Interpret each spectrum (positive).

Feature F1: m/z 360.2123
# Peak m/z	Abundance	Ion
86.0953	13	C5H12N+
129.1063	4
148.0588	9	C5H10NO4+
185.1645	50	C10H21N2O+
186.1674	8
213.1207	7	C10H17N2O3+
213.1586	100	C11H21N2O2+
214.1648	12
244.1328	5	C15H18NO2+
245.1334	6
247.1297	16
261.1473	11
358.2115	16
360.2138	46	C16H30N3O6+ (precursor)
Likely formula C16H29N3O6 ([M+H]+, ion C16H30N3O6+). Confidence 0.97. Observed at 0.9 min.
Possible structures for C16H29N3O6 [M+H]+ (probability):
- 0.07 Leu-Val-Glu, CC(C)CC(N)C(=O)NC(C(=O)NC(CCC(=O)O)C(=O)O)C(C)C
- 0.05 Val-Leu-Glu, CC(C)CC(NC(=O)C(N)C(C)C)C(=O)NC(CCC(=O)O)C(=O)O
- 0.88 something else

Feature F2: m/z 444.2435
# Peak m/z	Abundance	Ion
147.0742	4
173.1272	6	C8H17N2O2+
184.1082	3
185.1645	4	C10H21N2O+
213.0861	6	C9H13N2O4+
215.1366	16
227.1024	3
230.1124	78	C9H16N3O4+
231.1127	12	C13H15N2O2+
244.1275	100
245.1306	12
426.2383	3
442.2661	9
444.2457	23	C19H34N5O7+ (precursor)
Likely formula C19H33N5O7 ([M+H]+, ion C19H34N5O7+). Confidence 0.94. Observed at 0.9 min.
Possible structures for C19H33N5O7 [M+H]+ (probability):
- 0.09 CCC(C)C(NC(=O)C(N)CO)C(=O)N1CCCC1C(=O)NC(CCC(N)=O)C(=O)O (in silico)
- 0.06 CC(C)CC(NC(=O)C(N)CO)C(=O)N1CCCC1C(=O)NC(CCC(N)=O)C(=O)O (in silico)
- 0.85 something else

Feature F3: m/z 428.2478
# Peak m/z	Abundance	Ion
147.0751	5	C5H11N2O3+
188.0714	5	C11H10NO2+
205.0957	4
227.1033	3
244.1283	100	C10H18N3O4+
245.1289	12
428.2504	20	C19H34N5O6+ (precursor)
Likely formula C19H33N5O6 ([M+H]+, ion C19H34N5O6+). Class: Polypeptides. Confidence 0.94. Observed at 0.9 min.
Possible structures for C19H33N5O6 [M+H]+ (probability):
- 0.13 CC(C)CC(NC(=O)C(C)N)C(=O)N1CCCC1C(=O)NC(CCC(N)=O)C(=O)O (in silico)
- 0.08 CCC(C)C(NC(=O)C(C)N)C(=O)N1CCCC1C(=O)NC(CCC(N)=O)C(=O)O (in silico)
- 0.79 something else

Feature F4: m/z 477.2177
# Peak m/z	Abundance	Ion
86.0917	7
183.1114	17	C9H15N2O2+
185.0899	10
203.1003	38	C8H15N2O4+
205.0972	8	C11H13N2O2+
229.1168	55	C10H17N2O4+
230.1250	7
231.0974	45	C9H15N2O5+
247.1263	72	C10H19N2O5+
248.1337	16
360.1385	46	C14H22N3O8+
361.1429	7
474.2588	8
477.2219	100	C19H33N4O10+ (precursor)
Likely formula C19H32N4O10 ([M+H]+, ion C19H33N4O10+). Confidence 0.91. Observed at 0.9 min.
Possible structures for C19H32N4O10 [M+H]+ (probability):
- 0.13 CC(C)C(NC(=O)C(CCC(=O)O)NC(=O)C(CCC(=O)O)NC(=O)C(N)C(C)O)C(=O)O (in silico)
- 0.87 something else

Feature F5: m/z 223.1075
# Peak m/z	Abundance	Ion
84.0449	8
115.0863	4
120.0806	55	C8H10N+
121.0796	7
130.0150	4
130.0486	17
166.0858	100	C9H12NO2+ loss of C2H3NO
167.0912	5
177.0658	6
177.1004	85	C10H13N2O+ loss of CH2O2
178.1006	7
181.0934	5
201.1171	8
223.1057	96	C11H15N2O3+ (precursor)
Formula C11H14N2O3, ion [M+H]+. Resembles Glycyl-L-phenylalanine (NCC(=O)NC(Cc1ccccc1)C(=O)O) but not peak for peak; possibly an isomer. Observed at 1.0 min.

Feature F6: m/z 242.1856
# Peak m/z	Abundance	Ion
84.0808	5	C5H10N+
86.0973	6	C5H12N+
121.0753	2	C7H9N2+
141.1020	3	C7H13N2O+
156.0753	2	C6H10N3O2+ loss of C6H14
162.0919	2
164.0698	2
169.1005	2
197.1149	2
197.1651	6	C11H21N2O+ loss of CH3NO
225.1191	4
225.1579	33	C12H21N2O2+ loss of NH3
226.1586	5
242.1855	100	C12H24N3O2+ (precursor)
Ion formula C12H24N3O2+; adduct and structure open. Confidence 0.96. Observed at 1.0 min.
Possible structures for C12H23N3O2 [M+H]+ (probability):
- 0.40 3-(4-aminobutyl)-6-(2-methylpropyl)piperazine-2,5-dione, CC(C)CC1NC(=O)C(CCCCN)NC1=O
- 0.10 3-(4-aminobutyl)-6-[(2S)-butan-2-yl]piperazine-2,5-dione, CCC(C)C1NC(=O)C(CCCCN)NC1=O (in silico)
- 0.50 something else

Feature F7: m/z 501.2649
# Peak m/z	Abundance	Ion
157.1339	13	C8H17N2O+
185.1286	17	C9H17N2O2+
203.1009	84
204.1038	9
212.1023	7	C9H14N3O3+
241.0809	10
244.1279	7	C10H18N3O4+
283.0912	18
299.1704	51
300.1222	10
300.1747	9
317.1443	49
318.1469	7
501.2634	100	C21H37N6O8+ (precursor)
Likely formula C21H36N6O8 ([M+H]+, ion C21H37N6O8+). Class: Polypeptides. Confidence 0.98. Observed at 1.0 min.

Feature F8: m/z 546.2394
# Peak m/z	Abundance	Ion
185.0927	10	C8H13N2O3+
187.1061	7
203.1022	5	C8H15N2O4+
205.1025	4	C16H13+
215.1380	17	C10H19N2O3+
230.1127	12	C9H16N3O4+
235.0939	9
314.1358	5	C13H20N3O6+
316.1902	6	C19H26NO3+
331.1597	13
332.1444	100
333.1459	13
527.2715	4
546.2372	20	C22H36N5O11+ (precursor)
Likely formula C22H35N5O11 ([M+H]+, ion C22H36N5O11+). Class: Polypeptides. Confidence 0.96. Observed at 1.2 min.
Possible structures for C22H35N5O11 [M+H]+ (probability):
- 0.11 CC(C)C(NC(=O)C(N)CC(=O)O)C(=O)N1CCCC1C(=O)NC(CO)C(=O)NC(CCC(=O)O)C(=O)O (in silico)
- 0.04 CC(C)C(N)C(=O)NC(CC(=O)O)C(=O)N1CCCC1C(=O)NC(CO)C(=O)NC(CCC(=O)O)C(=O)O (in silico)
- 0.85 something else

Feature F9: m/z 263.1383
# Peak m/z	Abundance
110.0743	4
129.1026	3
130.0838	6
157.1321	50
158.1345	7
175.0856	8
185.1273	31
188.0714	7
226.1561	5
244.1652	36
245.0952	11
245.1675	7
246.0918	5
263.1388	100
Not annotated. Observed at 1.5 min.

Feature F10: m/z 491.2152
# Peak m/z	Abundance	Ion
171.0726	5
182.0428	18
183.0483	3
199.0722	4
215.1341	4
229.1541	100	C11H21N2O3+
230.1573	10
246.0397	4
246.1408	5
263.0678	21
360.1047	4
488.2569	5
489.2622	11
491.2123	35	C20H35N4O8S+ (precursor)
Likely formula C20H34N4O8S ([M+H]+, ion C20H35N4O8S+). Class: Polypeptides. Confidence 0.93. Observed at 1.7 min.
Possible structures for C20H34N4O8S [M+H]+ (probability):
- 0.06 CC(C)CC(NC(=O)C1CCCN1C(=O)C(CC(=O)O)NC(=O)C(N)CCS(C)=O)C(=O)O (in silico)
- 0.05 CCC(C)C(NC(=O)C1CCCN1C(=O)C(CCS(C)=O)NC(=O)C(N)CC(=O)O)C(=O)O (in silico)
- 0.89 something else

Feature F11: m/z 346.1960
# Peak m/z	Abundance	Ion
86.0969	7	C5H12N+
102.0531	8	C4H8NO2+
118.0843	7	C5H12NO2+
171.1147	10	C13H15+
175.1073	11	C7H15N2O3+
183.1114	15	C9H15N2O2+
199.1806	8	C11H23N2O+
201.1239	31	C9H17N2O3+
227.1707	10
229.1170	100	C10H17N2O4+
230.1183	10
247.1285	7	C10H19N2O5+ loss of C5H9NO
270.1808	7	C13H24N3O3+ loss of C2H4O3
346.1987	40	C15H28N3O6+ (precursor)
Likely formula C15H27N3O6 ([M+H]+, ion C15H28N3O6+). Confidence 0.97. Observed at 1.8 min.
Possible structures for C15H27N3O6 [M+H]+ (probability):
- 0.05 Glu-Val-Val, CC(C)C(NC(=O)C(NC(=O)C(N)CCC(=O)O)C(C)C)C(=O)O
- 0.05 Asp-Ile-Val, CCC(C)C(NC(=O)C(N)CC(=O)O)C(=O)NC(C(=O)O)C(C)C
- 0.04 Val-Glu-Val, CC(C)C(N)C(=O)NC(CCC(=O)O)C(=O)NC(C(=O)O)C(C)C
- 0.86 something else

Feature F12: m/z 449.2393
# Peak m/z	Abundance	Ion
120.0798	4
143.1150	3
187.1077	16	C8H15N2O3+
201.1225	9	C9H17N2O3+
215.1384	4
219.1331	3
223.1096	4
229.1217	3
244.1311	4
247.1290	3
279.1334	100	C14H19N2O4+
280.1362	18
447.2307	8
449.2363	10
Likely formula C22H32N4O6 ([M+H]+, ion C22H33N4O6+). Class: Polypeptides. Confidence 0.93. Observed at 2.2 min.
Possible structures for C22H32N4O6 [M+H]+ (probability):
- 0.11 CCC(C)C(NC(=O)CN)C(=O)N1CCCC1C(=O)NC(Cc1ccc(O)cc1)C(=O)O (in silico)
- 0.03 CC(C)CC(NC(=O)CN)C(=O)N1CCCC1C(=O)NC(Cc1ccc(O)cc1)C(=O)O (in silico)
- 0.86 something else

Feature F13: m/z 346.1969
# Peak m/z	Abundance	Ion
86.0982	6	C5H12N+
118.0849	10	C5H12NO2+
132.1001	9	C6H14NO2+
171.1131	8	C8H15N2O2+
185.1656	7	C10H21N2O+
187.1075	79	C8H15N2O3+
188.1089	8
201.1246	25	C9H17N2O3+
215.1030	100	C9H15N2O4+
216.1070	15
229.1159	20	C10H17N2O4+
244.1658	8	C11H22N3O3+
247.1300	20	C10H19N2O5+ loss of C5H9NO
346.1977	37	C15H28N3O6+ (precursor)
Likely formula C15H27N3O6 ([M+H]+, ion C15H28N3O6+). Class: Polypeptides. Confidence 0.94. Observed at 2.2 min.

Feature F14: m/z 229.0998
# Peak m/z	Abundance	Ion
181.0966	100	C9H13N2O2+ loss of CH4S
182.0995	11
229.0993	35	C10H17N2O2S+ (precursor)
Likely formula C10H16N2O2S ([M+H]+, ion C10H17N2O2S+). Confidence 0.98. Observed at 2.3 min.
Possible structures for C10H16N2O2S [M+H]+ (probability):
- 0.35 cyclo(methionylpropyl), CSCCC1NC(=O)C2CCCN2C1=O
- 0.03 CSCCc1ncc(C(C)C)n(O)c1=O
- 0.62 something else

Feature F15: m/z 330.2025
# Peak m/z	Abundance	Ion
128.1060	39	C7H14NO+
171.1487	25	C9H19N2O+
173.1285	100	C8H17N2O2+
185.1254	11
185.1634	38	C10H21N2O+
195.1129	30	C10H15N2O2+
199.1429	50	C10H19N2O2+
201.1223	63	C9H17N2O3+
213.1231	30	C10H17N2O3+
213.1586	54	C11H21N2O2+
214.1617	14
217.1171	19	C9H17N2O4+
229.1530	12	C11H21N2O3+
330.2016	59	C15H28N3O5+ (precursor)
Likely formula C15H27N3O5 ([M+H]+, ion C15H28N3O5+). Confidence 0.98. Observed at 2.4 min.

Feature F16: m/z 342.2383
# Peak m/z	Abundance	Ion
116.0687	3
132.0992	4
157.1020	3
183.1512	14
185.1584	3
201.1256	3
209.0927	3
211.1427	23	C11H19N2O2+
212.1443	3
227.1715	3
229.1535	76	C11H21N2O3+
230.1593	8
245.1846	3
342.2384	100	C17H32N3O4+ (precursor)
[M+H]+ of C17H31N3O4: diprotin A, CCC(C)C(N)C(=O)N1CCCC1C(=O)NC(C(=O)O)C(C)CC, or an isomer much like it. Confidence 0.90. Observed at 2.6 min.
Possible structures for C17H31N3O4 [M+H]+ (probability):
- 0.38 diprotin A, CCC(C)C(N)C(=O)N1CCCC1C(=O)NC(C(=O)O)C(C)CC
- 0.06 Ile-Pro-Leu, CCC(C)C(N)C(=O)N1CCCC1C(=O)NC(CC(C)C)C(=O)O
- 0.05 Leu-Pro-Ile, CCC(C)C(NC(=O)C1CCCN1C(=O)C(N)CC(C)C)C(=O)O
- 0.51 something else

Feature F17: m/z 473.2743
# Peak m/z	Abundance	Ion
116.0700	12	C5H10NO2+
165.0986	11	C4H13N4O3+
181.1319	12	C10H17N2O+
209.1264	9
215.1376	25	C10H19N2O3+
217.1283	14	C8H17N4O3+
229.1535	100	C11H21N2O3+
230.1550	19
245.1237	17	C9H17N4O4+
310.1789	21
423.2587	53	C21H35N4O5+ loss of C4H2
424.2597	14
471.2633	11
473.2765	48	C25H37N4O5+ (precursor)
Likely formula C25H36N4O5 ([M+H]+, ion C25H37N4O5+). Class: Polypeptides. Confidence 0.96. Observed at 3.3 min.
Possible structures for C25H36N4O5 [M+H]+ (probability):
- 0.06 CCC(C)C(NC(=O)C1CCCN1C(=O)C(Cc1ccccc1)NC(=O)C1CCCN1)C(=O)O (in silico)
- 0.03 CC(C)CC(NC(=O)C1CCCN1C(=O)C(Cc1ccccc1)NC(=O)C1CCCN1)C(=O)O (in silico)
- 0.03 CCC(C)C(NC(=O)C1CCCN1C(=O)C1CCCN1C(=O)C(N)Cc1ccccc1)C(=O)O (in silico)
- 0.88 something else

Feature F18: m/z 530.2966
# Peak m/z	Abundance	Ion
127.0858	3
155.0818	10	C7H11N2O2+
229.1538	100	C11H21N2O3+
230.1078	4
230.1565	18
274.1523	3
302.1417	8	C17H20NO4+
376.2198	6
399.2055	3
523.3368	3
527.3108	7
527.8133	5
528.3167	3
530.2977	67	C27H40N5O6+ (precursor)
Likely formula C27H39N5O6 ([M+H]+, ion C27H40N5O6+). Class: Polypeptides. Confidence 0.95. Observed at 3.3 min.
Possible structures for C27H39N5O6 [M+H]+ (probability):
- 0.45 CCC(C)C(NC(=O)C1CCCN1C(=O)C(Cc1ccccc1)NC(=O)C1CCCN1C(=O)CN)C(=O)O
- 0.14 CC(C)CC(NC(=O)C1CCCN1C(=O)C(Cc1ccccc1)NC(=O)C1CCCN1C(=O)CN)C(=O)O
- 0.41 something else

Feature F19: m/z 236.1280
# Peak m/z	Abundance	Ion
104.0542	6
120.0808	94	C8H10N+
121.0842	7
122.8603	5
132.0508	4
165.9973	5
166.0843	100	C9H12NO2+ loss of C4H6O
167.0858	18
168.0955	12
190.1236	17	C12H16NO+ loss of CH2O2
191.0914	11
191.1261	7
218.1162	26	C13H16NO2+ loss of H2O
236.1254	27	C13H18NO3+ (precursor)
Best ion formula, uncertain: C13H18NO3+. Class: Carboxylic acids and derivatives. Confidence 0.81. Observed at 3.5 min.
Possible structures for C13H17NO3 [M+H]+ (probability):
- 0.29 2-(2-methylpropanoylamino)-3-phenylpropanoic acid, CC(C)C(=O)NC(Cc1ccccc1)C(=O)O
- 0.16 Phe-C4:0, CCCC(=O)NC(Cc1ccccc1)C(=O)O
- 0.55 something else

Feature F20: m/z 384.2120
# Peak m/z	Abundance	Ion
116.0704	6	C5H10NO2+
154.0833	10	C3H12N3O4+
207.1068	6
215.1378	38	C10H19N2O3+
216.1431	4
235.1098	5
239.1353	6
267.1323	100	C13H19N2O4+
268.1075	3
268.1420	10	C16H18N3O+
269.1437	3
338.2098	13	C17H28N3O4+ loss of CH2O2
366.2067	11
384.2114	19	C18H30N3O6+ (precursor)
Likely formula C18H29N3O6 ([M+H]+, ion C18H30N3O6+). Confidence 0.94. Observed at 3.6 min.

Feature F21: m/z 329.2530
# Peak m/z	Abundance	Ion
95.9666	3
116.0700	8	C5H10NO2+
158.0931	7	C6H12N3O2+
175.1171	16	C6H15N4O2+
188.1384	3	C8H18N3O2+
201.1001	2	C7H13N4O3+
226.2302	2	C13H28N3+
233.1676	2
251.2154	3
259.1835	2
270.2070	6	C15H28NO3+ loss of CH5N3
287.2366	3
312.2257	2	C16H30N3O3+ loss of NH3
329.2543	100	C16H33N4O3+ (precursor)
Ion formula C16H33N4O3+; adduct and structure open. Class: Carboxylic acids and derivatives. Confidence 0.96. Observed at 3.9 min.
Possible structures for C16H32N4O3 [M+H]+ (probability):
- 0.11 C10:0 N-Acyl Arginine, CCCCCCCCCC(=O)NC(CCCNC(=N)N)C(=O)O (in silico)
- 0.89 something else

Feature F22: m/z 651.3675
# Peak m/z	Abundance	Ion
147.0773	5	C5H11N2O3+
169.1344	2
215.1413	2
227.1003	3
229.1510	2
230.1139	2
244.1277	100
245.1337	15
309.1802	16
310.1788	3
408.2507	5
440.2462	3
651.3687	6	C31H51N6O9+ (precursor)
Likely formula C31H50N6O9 ([M+H]+, ion C31H51N6O9+). Confidence 0.91. Observed at 4.0 min.

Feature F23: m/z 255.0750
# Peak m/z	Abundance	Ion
153.0508	1
154.0666	1
163.0747	1
181.0750	7	C12H9N2+ loss of C2H2O3
182.0597	1
209.0698	7	C13H9N2O+ loss of CH2O2
210.0745	2
227.0800	34	C13H11N2O2+ loss of CO
228.0512	1
228.0787	5
237.0617	4
239.1248	1
255.0740	100	C14H11N2O3+ (precursor)
Likely formula C14H10N2O3 ([M+H]+, ion C14H11N2O3+). Confidence 0.98. Observed at 4.0 min.
Possible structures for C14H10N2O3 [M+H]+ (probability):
- 0.15 9H-Pyrido(3,4-b)indole-3-carboxylic acid, 1-acetyl-, CC(=O)c1nc(C(=O)O)cc2c1[nH]c1ccccc12
- 0.10 O=C(O)c1cc2c([nH]c3ccccc32)c(C=CO)n1 (in silico)
- 0.75 something else

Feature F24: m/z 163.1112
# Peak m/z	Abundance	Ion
95.0479	1	C6H7O+ loss of C5H8
105.0300	1
105.0685	1	C8H9+ loss of C3H6O
106.0372	1
107.0119	1
107.0505	12	C7H7O+ loss of C4H8
108.0556	1
127.0804	1
135.0807	10	C9H11O+ loss of C2H4
136.0864	1
163.1112	100	C11H15O+ (precursor)
Ion formula C11H15O+; adduct and structure open. Confidence 1.00. Observed at 4.1 min.
Possible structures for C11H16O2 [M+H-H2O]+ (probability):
- 0.18 1-(4-ethoxyphenyl)propan-1-ol, CCOc1ccc(C(O)CC)cc1
- 0.82 something else

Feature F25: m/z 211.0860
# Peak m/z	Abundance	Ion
98.0581	1
119.0803	1
129.0950	1
164.0462	1
167.0606	1	C11H7N2+ loss of C2H4O
169.0545	1
169.0768	5	C11H9N2+ loss of C2H2O
170.0826	1
183.1484	1
184.0707	1
185.0673	1
193.0753	7	C13H9N2+ loss of H2O
194.0782	1
211.0856	100	C13H11N2O+ (precursor)
[M+H]+ of C13H10N2O: 1-acetyl beta carboline, CC(=O)c1nccc2c1[nH]c1ccccc12. Class: Harmala alkaloids. Confidence 0.90. Observed at 4.3 min.
Possible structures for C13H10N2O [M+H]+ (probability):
- 0.90 1-acetyl beta carboline, CC(=O)c1nccc2c1[nH]c1ccccc12
- 0.10 something else

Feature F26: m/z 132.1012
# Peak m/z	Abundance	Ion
86.0962	45	C5H12N+ loss of CH2O2
87.1011	13
132.1013	100	C6H14NO2+ (precursor)
Likely formula C6H13NO2 ([M+H]+, ion C6H14NO2+). Class: Carboxylic acids and derivatives. Confidence 0.99. Observed at 4.8 min.
Possible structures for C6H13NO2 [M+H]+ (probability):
- 0.28 Leucine, CC(C)CC(N)C(=O)O
- 0.08 Isoleucine, CCC(C)C(N)C(=O)O
- 0.64 something else

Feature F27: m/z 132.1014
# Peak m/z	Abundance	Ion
86.0979	25	C5H12N+ loss of CH2O2
87.0998	14
132.1001	100	C6H14NO2+ (precursor)
Likely formula C6H13NO2 ([M+H]+, ion C6H14NO2+). Confidence 0.98. Observed at 5.4 min.
Possible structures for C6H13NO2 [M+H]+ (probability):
- 0.30 Leucine, CC(C)CC(N)C(=O)O
- 0.07 Isoleucine, CCC(C)C(N)C(=O)O
- 0.63 something else

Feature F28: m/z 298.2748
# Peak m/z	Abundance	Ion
83.0865	2
89.0565	4
95.0846	11	C7H11+
97.1017	3
109.0988	2
117.0919	5	C6H13O2+
173.1493	3
187.1599	3
239.2359	31	C16H31O+ loss of C2H5NO
240.2378	4
257.2458	100	C16H33O2+ loss of C2H3N
258.2493	11
275.2569	19
276.2645	4
Ion formula C18H36NO2+; adduct and structure open. Confidence 0.95. Observed at 7.6 min.

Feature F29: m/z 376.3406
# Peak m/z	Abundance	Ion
141.1649	9	C10H21+
201.1674	10
267.2632	49
268.2745	19
341.2694	27
341.3048	100	C21H41O3+ loss of H2O + NH3
342.1590	13
342.3012	22	C20H40NO3+ loss of CH6O
359.2296	14
359.2728	21
359.3128	62	C21H43O4+ loss of NH3
360.3224	15
361.3109	13
374.2236	10
Ion formula C21H46NO4+; adduct and structure open. Class: Glycerolipids. Confidence 1.00. Observed at 7.9 min.

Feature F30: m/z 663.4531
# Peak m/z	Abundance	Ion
251.0475	10
327.0752	39	C18H16O4P+
328.0752	8
383.1364	44	C22H24O4P+
384.1432	12
439.2025	55	C26H32O4P+
440.2059	16
495.2651	77	C30H40O4P+
496.2676	25
551.3278	49	C34H48O4P+
552.3278	20
607.3895	42	C38H56O4P+ loss of C4H8
608.4021	11
663.4501	100	C42H64O4P+ (precursor)
Neutral formula C42H63O4P ([M+H]+); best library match Tris(2,4-di-tert-butylphenyl)phosphate, SMILES CC(C)(C)c1cc(C(C)(C)C)ccc1OP(=O)(Oc1ccc(C(C)(C)C)cc1C(C)(C)C)Oc1ccc(C(C)(C)C)cc1C(C)(C)C. Compound class: Organic phosphoric acids and derivatives. Observed at 9.1 min.

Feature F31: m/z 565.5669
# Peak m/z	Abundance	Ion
200.0949	17
270.9972	14
281.2817	29	C19H37O+
282.2776	100	C18H36NO+
283.2850	54
299.2640	14
299.3055	35	C18H39N2O+
310.3082	71	C20H40NO+
310.3159	68
311.3093	30
312.3069	13
317.2191	13
327.3416	15
565.5693	54	C36H73N2O2+ (precursor)
Ion formula C36H73N2O2+; adduct and structure open. Confidence 0.99. Observed at 9.8 min.

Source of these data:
Species: Staphylococcus epidermidis
Acquired on: maXis
Study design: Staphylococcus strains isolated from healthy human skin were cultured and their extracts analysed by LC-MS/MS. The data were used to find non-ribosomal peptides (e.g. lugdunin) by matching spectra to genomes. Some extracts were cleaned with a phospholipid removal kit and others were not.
Extract: methanol
Medium: Tryptic Soy Broth
Material: bacterial culture supernatant extract
Setting: healthy human skin isolate
Title: Staphylococcus healthy skin isolates
